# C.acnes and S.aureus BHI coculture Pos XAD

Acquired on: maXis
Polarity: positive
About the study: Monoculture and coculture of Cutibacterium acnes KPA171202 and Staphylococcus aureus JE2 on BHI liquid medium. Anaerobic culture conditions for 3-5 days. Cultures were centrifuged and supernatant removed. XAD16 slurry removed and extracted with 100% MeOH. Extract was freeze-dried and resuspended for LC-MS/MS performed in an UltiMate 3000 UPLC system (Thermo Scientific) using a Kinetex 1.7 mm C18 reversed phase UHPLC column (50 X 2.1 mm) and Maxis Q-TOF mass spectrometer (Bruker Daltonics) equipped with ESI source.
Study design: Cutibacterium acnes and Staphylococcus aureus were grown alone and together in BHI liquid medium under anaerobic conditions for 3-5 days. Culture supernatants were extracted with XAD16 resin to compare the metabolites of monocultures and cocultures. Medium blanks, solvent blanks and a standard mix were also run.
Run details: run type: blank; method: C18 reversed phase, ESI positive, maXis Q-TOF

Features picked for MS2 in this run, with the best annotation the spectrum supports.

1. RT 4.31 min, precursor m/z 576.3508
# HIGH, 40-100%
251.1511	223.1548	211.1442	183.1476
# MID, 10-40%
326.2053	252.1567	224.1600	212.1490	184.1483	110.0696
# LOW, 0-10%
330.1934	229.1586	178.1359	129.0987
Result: Likely formula C28H45N7O6 ([M+H]+, ion C28H46N7O6+). Confidence 0.98.
Possible structures for C28H45N7O6 [M+H]+ (probability): CC(C)CC(NC(=O)C1CCCN1C(=O)C(CC(C)C)NC(=O)C(N)Cc1cnc[nH]1)C(=O)N1CCCC1C(=O)O: 13%; CCC(C)C(NC(=O)C1CCCN1C(=O)C(NC(=O)C(N)Cc1cnc[nH]1)C(C)CC)C(=O)N1CCCC1C(=O)O (in silico): 4%; CCC(C)C(NC(=O)C(N)Cc1cnc[nH]1)C(=O)N1CCCC1C(=O)NC(CC(C)C)C(=O)N1CCCC1C(=O)O (in silico): 3%; other: 80%
Peak formulas, by exact mass: 183.1476 = C10H19N2O+; 211.1442 = C11H19N2O2+; 223.1548 = C11H19N4O+; 229.1586 = C16H21O+; 251.1511 = C14H21NO3+•; 326.2053 = C16H28N3O4+

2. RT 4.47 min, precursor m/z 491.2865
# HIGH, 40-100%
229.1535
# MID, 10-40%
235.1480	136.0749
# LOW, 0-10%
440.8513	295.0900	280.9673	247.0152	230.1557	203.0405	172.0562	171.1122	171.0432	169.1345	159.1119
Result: Likely formula C25H38N4O6 ([M+H]+, ion C25H39N4O6+). Confidence 0.94.
Possible structures for C25H38N4O6 [M+H]+ (probability): tyrosyl-l-valyl-l-prolyl-l-leucine, CC(C)CC(NC(=O)C1CCCN1C(=O)C(NC(=O)C(N)Cc1ccc(O)cc1)C(C)C)C(=O)O: 46%; CCC(C)C(NC(=O)C1CCCN1C(=O)C(NC(=O)C(N)Cc1ccc(O)cc1)C(C)C)C(=O)O (in silico): 9%; other: 45%
Peak formulas, by exact mass: 136.0749 = C8H10NO+; 159.1119 = C7H15N2O2+; 171.0432 = C11H7O2+; 171.1122 = C8H15N2O2+; 203.0405 = C5H7N4O5+; 229.1535 = C11H21N2O3+; 235.1480 = C18H19+; 295.0900 = C13H15N2O6+

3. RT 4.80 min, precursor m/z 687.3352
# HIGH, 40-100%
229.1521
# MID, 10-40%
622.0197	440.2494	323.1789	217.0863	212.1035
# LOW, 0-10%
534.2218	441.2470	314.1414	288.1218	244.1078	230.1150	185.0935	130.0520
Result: Best formula C37H41F3N8O2 as [M+H]+; not identified further.
Peak formulas, by exact mass: 185.0935 = C6H10FN6+; 212.1035 = C7H11FN7+; 217.0863 = C11H10FN4+; 244.1078 = C13H14N3O2+; 288.1218 = C17H14N5+

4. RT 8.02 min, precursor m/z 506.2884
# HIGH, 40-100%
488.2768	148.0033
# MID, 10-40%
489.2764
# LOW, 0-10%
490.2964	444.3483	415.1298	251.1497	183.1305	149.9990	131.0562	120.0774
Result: Likely formula C26H45NO5S ([M+Na]+, ion C26H45NNaO5S+). Confidence 0.97.
Possible structures for C26H45NO5S [M+Na]+ (probability): CC(CCC(=O)NCCS(=O)(=O)O)C1CCC2C3C(O)CC4CCCCC4(C)C3CCC12C: 8%; CC(CCC(=O)NCCS(=O)(=O)O)C1CCC2C3CCC4CC(O)CCC4(C)C3CC(C)C12: 4%; other: 88%
Peak formulas, by exact mass: 120.0774 = C6H11NNa+; 488.2768 = C26H43NNaO4S+ loss of H2O

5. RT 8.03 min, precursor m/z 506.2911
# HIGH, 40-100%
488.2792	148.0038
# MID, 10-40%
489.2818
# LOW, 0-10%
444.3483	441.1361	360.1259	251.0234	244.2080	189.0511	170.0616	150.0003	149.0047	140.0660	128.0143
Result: Likely formula C26H45NO5S ([M+Na]+, ion C26H45NNaO5S+). Confidence 0.98.
Possible structures for C26H45NO5S [M+Na]+ (probability): CC(CCC(=O)NCCS(=O)(=O)O)C1CCC2C3C(O)CC4CCCCC4(C)C3CCC12C: 8%; CC(CCC(=O)NCCS(=O)(=O)O)C1CCC2C3CCC4CC(O)CCC4(C)C3CC(C)C12: 4%; other: 88%
Peak formulas, by exact mass: 128.0143 = C3H7NNaOS+; 148.0038 = C2H7NNaO3S+; 150.0003 = C7H4NOS+; 189.0511 = C9H10NaO3+; 244.2080 = C14H30NS+; 488.2792 = C26H43NNaO4S+ loss of H2O

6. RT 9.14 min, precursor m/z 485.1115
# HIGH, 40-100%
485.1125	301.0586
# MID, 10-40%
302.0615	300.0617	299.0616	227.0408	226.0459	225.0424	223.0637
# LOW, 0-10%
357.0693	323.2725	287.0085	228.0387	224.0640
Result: The ion is C23H21F3N2NaO3S+. This ion alone may not settle the call. Confidence 0.90.
Peak formulas, by exact mass: 224.0640 = C10H10F3NNa+; 485.1125 = C23H21F3N2NaO3S+ (precursor)

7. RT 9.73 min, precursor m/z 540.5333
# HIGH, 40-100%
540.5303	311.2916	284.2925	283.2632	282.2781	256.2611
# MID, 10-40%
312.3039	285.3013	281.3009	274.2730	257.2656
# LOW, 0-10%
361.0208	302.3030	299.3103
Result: The ion is C34H70NO3+. Confidence 0.99.
Peak formulas, by exact mass: 256.2611 = C16H34NO+; 274.2730 = C16H36NO2+; 282.2781 = C18H36NO+; 283.2632 = C18H35O2+; 284.2925 = C18H38NO+; 302.3030 = C18H40NO2+; 311.2916 = C20H39O2+; 540.5303 = C34H70NO3+ (precursor)

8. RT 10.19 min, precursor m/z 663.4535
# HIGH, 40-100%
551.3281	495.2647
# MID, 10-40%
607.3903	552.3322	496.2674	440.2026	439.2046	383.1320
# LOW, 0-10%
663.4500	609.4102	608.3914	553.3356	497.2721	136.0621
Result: [M+H]+ of Tris(2,4-di-tert-butylphenyl)phosphate (C42H63O4P); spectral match. CC(C)(C)c1ccc(OP(=O)(Oc2ccc(C(C)(C)C)cc2C(C)(C)C)Oc2ccc(C(C)(C)C)cc2C(C)(C)C)c(C(C)(C)C)c1.
Peak formulas, by exact mass: 439.2046 = C26H32O4P+; 495.2647 = C30H40O4P+; 551.3281 = C34H48O4P+; 607.3903 = C38H56O4P+ loss of C4H8; 663.4500 = C42H64O4P+ (precursor)

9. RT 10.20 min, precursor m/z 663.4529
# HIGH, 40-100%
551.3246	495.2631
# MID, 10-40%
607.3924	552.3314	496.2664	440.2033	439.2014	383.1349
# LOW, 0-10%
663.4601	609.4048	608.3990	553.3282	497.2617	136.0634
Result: [M+H]+ of Tris(2,4-di-tert-butylphenyl)phosphate (C42H63O4P); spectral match. c1cc(OP(=O)(Oc2ccc(C(C)(C)C)cc2C(C)(C)C)Oc2ccc(C(C)(C)C)cc2C(C)(C)C)c(C(C)(C)C)cc1C(C)(C)C.
Peak formulas, by exact mass: 439.2014 = C26H32O4P+; 495.2631 = C30H40O4P+; 551.3246 = C34H48O4P+; 552.3314 = C34H49O4P+•; 607.3924 = C38H56O4P+ loss of C4H8
